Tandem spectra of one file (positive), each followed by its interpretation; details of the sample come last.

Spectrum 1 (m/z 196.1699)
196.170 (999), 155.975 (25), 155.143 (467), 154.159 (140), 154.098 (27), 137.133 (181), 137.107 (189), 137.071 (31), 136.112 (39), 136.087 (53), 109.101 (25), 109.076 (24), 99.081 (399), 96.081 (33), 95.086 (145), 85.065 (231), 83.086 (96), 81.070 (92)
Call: Composition C12H22NO+; not identified further. It comes off at 13.7 min.
Peaks:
  196.170: precursor
  155.143: C10H19O+
  154.159: C10H20N+
  137.133: C10H17+
  136.112: C9H14N+
  109.101: C8H13+
  99.081: C6H11O+
  96.081: C6H10N+
  95.086: C7H11+
  85.065: C5H9O+
  83.086: C6H11+
  81.070: C6H9+

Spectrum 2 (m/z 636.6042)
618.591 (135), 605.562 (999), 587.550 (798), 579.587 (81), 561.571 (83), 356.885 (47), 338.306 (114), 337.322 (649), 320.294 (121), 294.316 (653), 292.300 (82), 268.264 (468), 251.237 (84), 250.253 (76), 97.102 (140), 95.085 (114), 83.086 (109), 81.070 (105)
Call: Level 4: C39H77N3O3 | [M+H]+. It comes off at 11.9 min.
Peaks:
  605.562: C38H73N2O3+
  587.550: C38H71N2O2+
  561.571: C37H73N2O+
  338.306: C21H40NO2+
  337.322: C21H41N2O+
  320.294: C21H38NO+
  294.316: C20H40N+
  292.300: C20H38N+
  268.264: C17H34NO+
  251.237: C17H31O+
  250.253: C17H32N+
  97.102: C7H13+
  95.085: C7H11+
  83.086: C6H11+
  81.070: C6H9+

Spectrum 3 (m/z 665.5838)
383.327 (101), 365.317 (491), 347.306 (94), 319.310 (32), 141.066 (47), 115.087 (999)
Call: C40H77N2O5+; most likely C40H76N2O5 as [M+H]+. No structure assigned. Likely class: Carboxylic acids and derivatives. It comes off at 12.6 min.
Peaks:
  383.327: C22H43N2O3+
  365.317: C22H41N2O2+
  347.306: C22H39N2O+
  141.066: C6H9N2O2+
  115.087: C5H11N2O+
Structure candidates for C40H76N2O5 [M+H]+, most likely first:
  CCCCCCCCC=CCCCCCCCC(=O)OC(CCCCCCCCCCCCCC)CC(=O)NC(CCCN)C(=O)O (in silico) 18%
  CCCCCCCCC=CCCCCCCCC(=O)OC(CCCCCCCC)CCCCCCCC(=O)NC(CCCN)C(=O)O 9%
  none of these 73%

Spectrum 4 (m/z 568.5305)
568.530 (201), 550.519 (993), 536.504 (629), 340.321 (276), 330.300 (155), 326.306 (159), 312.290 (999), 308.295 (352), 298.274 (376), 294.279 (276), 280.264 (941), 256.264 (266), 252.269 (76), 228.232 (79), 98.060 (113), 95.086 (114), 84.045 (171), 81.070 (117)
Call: C35H70NO4+; most likely C35H69NO4 as [M+H]+. No structure assigned. It comes off at 11.5 min.
Peaks:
  568.530: precursor
  550.519: C35H68NO3+
  536.504: C34H66NO3+
  340.321: C21H42NO2+
  330.300: C19H40NO3+
  326.306: C20H40NO2+
  312.290: C19H38NO2+
  308.295: C20H38NO+
  298.274: C18H36NO2+
  294.279: C19H36NO+
  280.264: C18H34NO+
  256.264: C16H34NO+
  252.269: C17H34N+
  228.232: C14H30NO+
  98.060: C5H8NO+
  95.086: C7H11+
  84.045: C4H6NO+
  81.070: C6H9+

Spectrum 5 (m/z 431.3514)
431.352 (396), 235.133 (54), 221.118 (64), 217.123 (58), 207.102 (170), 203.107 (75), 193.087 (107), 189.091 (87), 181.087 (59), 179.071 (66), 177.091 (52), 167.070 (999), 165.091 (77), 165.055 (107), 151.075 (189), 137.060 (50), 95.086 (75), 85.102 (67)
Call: Composition C28H47O3+; not identified further. Likely class: Prenol lipids. It comes off at 10.5 min.
Peaks:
  431.352: precursor
  235.133: C14H19O3+
  221.118: C13H17O3+
  217.123: C14H17O2+
  207.102: C12H15O3+
  203.107: C13H15O2+
  193.087: C11H13O3+
  189.091: C12H13O2+
  181.087: C10H13O3+
  179.071: C10H11O3+
  177.091: C11H13O2+
  167.070: C9H11O3+
  165.091: C10H13O2+
  165.055: C9H9O3+
  151.075: C9H11O2+
  137.060: C8H9O2+
  95.086: C7H11+
  85.102: C6H13+

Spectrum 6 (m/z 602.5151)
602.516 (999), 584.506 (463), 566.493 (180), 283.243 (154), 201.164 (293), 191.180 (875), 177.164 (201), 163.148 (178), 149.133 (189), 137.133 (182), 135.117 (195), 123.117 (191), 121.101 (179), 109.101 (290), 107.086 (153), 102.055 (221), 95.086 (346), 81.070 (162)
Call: C38H68NO4+; most likely C38H67NO4 as [M+H]+. No structure assigned. Likely class: Prenol lipids. It comes off at 10.5 min.
Peaks:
  602.516: precursor
  584.506: C38H66NO3+
  566.493: C38H64NO2+
  283.243: C21H31+
  201.164: C15H21+
  191.180: C14H23+
  177.164: C13H21+
  163.148: C12H19+
  149.133: C11H17+
  137.133: C10H17+
  135.117: C10H15+
  123.117: C9H15+
  121.101: C9H13+
  109.101: C8H13+
  107.086: C8H11+
  102.055: C4H8NO2+
  95.086: C7H11+
  81.070: C6H9+

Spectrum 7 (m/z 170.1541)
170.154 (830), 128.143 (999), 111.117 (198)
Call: C10H20NO+; most likely C10H19NO as [M+H]+. No structure assigned. It comes off at 12.2 min.
Peaks:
  170.154: precursor
  128.143: C8H18N+
  111.117: C8H15+

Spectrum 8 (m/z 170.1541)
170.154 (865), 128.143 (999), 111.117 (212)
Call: C10H20NO+; most likely C10H19NO as [M+H]+. No structure assigned. It comes off at 11.4 min.
Peaks:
  170.154: precursor
  128.143: C8H18N+
  111.117: C8H15+

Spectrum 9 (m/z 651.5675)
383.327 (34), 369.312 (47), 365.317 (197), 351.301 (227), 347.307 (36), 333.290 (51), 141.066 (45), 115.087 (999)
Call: Composition C39H75N2O5+; not identified further. Likely class: Carboxylic acids and derivatives. It comes off at 12.0 min.
Peaks:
  369.312: C21H41N2O3+
  365.317: C22H41N2O2+
  351.301: C21H39N2O2+
  333.290: C21H37N2O+
  141.066: C6H9N2O2+
  115.087: C5H11N2O+

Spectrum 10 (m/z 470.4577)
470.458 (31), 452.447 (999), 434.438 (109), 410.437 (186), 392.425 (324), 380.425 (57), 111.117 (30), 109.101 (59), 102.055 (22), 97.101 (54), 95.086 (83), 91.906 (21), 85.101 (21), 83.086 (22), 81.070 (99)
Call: Lipid Cer 29:0;O2 (C29H59NO3, [M+H]+); chains and positions are not fixed. It comes off at 10.6 min.
Peaks:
  470.458: precursor
  452.447: C29H58NO2+
  434.438: C29H56NO+
  410.437: C27H56NO+
  392.425: C27H54N+
  380.425: C26H54N+
  109.101: C8H13+
  97.101: C7H13+
  95.086: C7H11+
  81.070: C6H9+

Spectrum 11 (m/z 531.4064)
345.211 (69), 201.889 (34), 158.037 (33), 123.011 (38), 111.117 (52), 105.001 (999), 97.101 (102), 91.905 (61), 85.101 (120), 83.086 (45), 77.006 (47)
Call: C30H59O5S+; most likely C30H58O5S as [M+H]+. No structure assigned. Likely class: Carboxylic acids and derivatives. It comes off at 10.6 min.
Peaks:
  345.211: C18H33O4S+
  111.117: C8H15+
  105.001: C3H5O2S+
  97.101: C7H13+
  85.101: C6H13+
  83.086: C6H11+
  77.006: C2H5OS+
Structure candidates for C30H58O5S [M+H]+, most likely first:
  Didodecyl 3,3'-sulphinylbispropionate, CCCCCCCCCCCCOC(=O)CC[S+]([O-])CCC(=O)OCCCCCCCCCCCC 44%
  CCCCCCCCCCCCOC(=O)CCSCCC(=O)OCCCCCCC(O)CCCCC 4%
  CCCCCCCCCCCCOC(=O)CCSCC(O)C(=O)OCCCCCCCCCCCC 3%
  CCCCCCCCCCCCOC(=O)CCSCCC(=O)OCCCCCCCCCCCCO (in silico) 3%
  none of these 46%

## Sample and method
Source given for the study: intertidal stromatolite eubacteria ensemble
Instrument: Q Exactive
Preparation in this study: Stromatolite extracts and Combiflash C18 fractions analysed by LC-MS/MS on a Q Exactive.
Sample metadata: setting: intertidal pool
Study: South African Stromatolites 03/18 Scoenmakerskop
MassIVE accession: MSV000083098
